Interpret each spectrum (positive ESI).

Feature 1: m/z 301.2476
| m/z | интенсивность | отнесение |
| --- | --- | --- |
| 226.2157 | 1.000 | C14H28NO+ |
| 227.2189 | 0.103 |  |
| 284.2214 | 0.116 | C16H30NO3+ |
ID: Likely formula C16H32N2O3 ([M+H]+, ion C16H33N2O3+). Likely class: Carboxylic acids and derivatives. (p = 1.00). Observed at 6.2 min.
Structure candidates for C16H32N2O3 [M+H]+, most likely first: 2-[2-(dodecanoylamino)ethylamino]acetic acid, CCCCCCCCCCCC(=O)NCCNCC(=O)O: 15%; something else: 85%

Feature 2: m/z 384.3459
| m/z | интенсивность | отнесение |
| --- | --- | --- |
| 95.0863 | 0.042 | C7H11+ |
| 295.2619 | 1.000 | C19H35O2+ |
| 296.2654 | 0.214 |  |
| 297.2710 | 0.056 |  |
| 384.3463 | 0.103 | C23H46NO3+ (precursor) |
ID: Composition C23H46NO3+; not identified further. (p = 0.95). Observed at 8.1 min.

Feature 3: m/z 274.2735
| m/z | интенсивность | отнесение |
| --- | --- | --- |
| 132.1022 | 0.014 | C6H14NO2+ |
| 134.1180 | 0.049 | C6H16NO2+ |
| 184.2008 | 0.008 |  |
| 185.2068 | 0.010 |  |
| 186.2204 | 0.123 | C12H28N+ |
| 187.2235 | 0.023 |  |
| 274.2732 | 1.000 | C16H36NO2+ (precursor) |
ID: Likely formula C16H36NO2 ([M]+, ion C16H36NO2+). (p = 0.98). Observed at 5.7 min.
Structure candidates for C16H36NO2 [M]+, most likely first: decyl-[2-(2-hydroxyethoxy)ethyl]-dimethylazanium, CCCCCCCCCC[N+](C)(C)CCOCCO: 19%; decyl-(2-hydroxy-3-methoxypropyl)-dimethylazanium, CCCCCCCCCC[N+](C)(C)CC(O)COC: 14%; CCCCCCCCCC[N+](C)(C)CCC(O)CO (in silico): 4%; something else: 63%

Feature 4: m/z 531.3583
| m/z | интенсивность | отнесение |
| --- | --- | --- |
| 279.0784 | 1.000 |  |
| 280.0804 | 0.120 |  |
| 307.1079 | 0.188 | C16H20O4P+ |
| 335.1400 | 0.488 | C18H24O4P+ |
| 336.1423 | 0.124 |  |
| 363.1710 | 0.477 | C20H28O4P+ |
| 364.1714 | 0.144 |  |
| 391.2021 | 0.215 | C22H32O4P+ |
| 419.2314 | 0.747 | C24H36O4P+ |
| 420.2352 | 0.232 |  |
ID: Likely formula C32H51O4P ([M+H]+, ion C32H52O4P+). (p = 0.95). Observed at 12.2 min.
Structure candidates for C32H51O4P [M+H]+, most likely first: CCOP(=O)(Oc1c(C(C)(C)C)cc(C)cc1C(C)(C)C)Oc1c(C(C)(C)C)cc(C)cc1C(C)(C)C (in silico): 9%; bis(2,4-ditert-butyl-6-methylphenyl) ethyl phosphate, CCOP(=O)(Oc1c(C)cc(C(C)(C)C)cc1C(C)(C)C)Oc1c(C)cc(C(C)(C)C)cc1C(C)(C)C: 8%; something else: 83%

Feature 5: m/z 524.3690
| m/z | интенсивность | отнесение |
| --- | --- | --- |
| 104.1061 | 0.093 | C5H14NO+ |
| 124.9994 | 0.137 | C2H6O4P+ |
| 184.0721 | 1.000 | C5H15NO4P+ |
| 185.0753 | 0.090 |  |
| 325.2692 | 0.049 |  |
| 443.3295 | 0.066 | C25H48O4P+ |
| 506.3564 | 0.104 | C26H53NO6P+ |
| 524.3672 | 0.145 | C26H55NO7P+ (precursor) |
ID: Lipid: LPC 18:0 (C26H54NO7P, [M+H]+). Branching and the place of the chain on the backbone are not determined. Observed at 8.7 min.

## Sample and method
Organism listed for the study: Homo sapiens
MS platform: maXis
Run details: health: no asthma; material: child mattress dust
Project: Mattress Dust
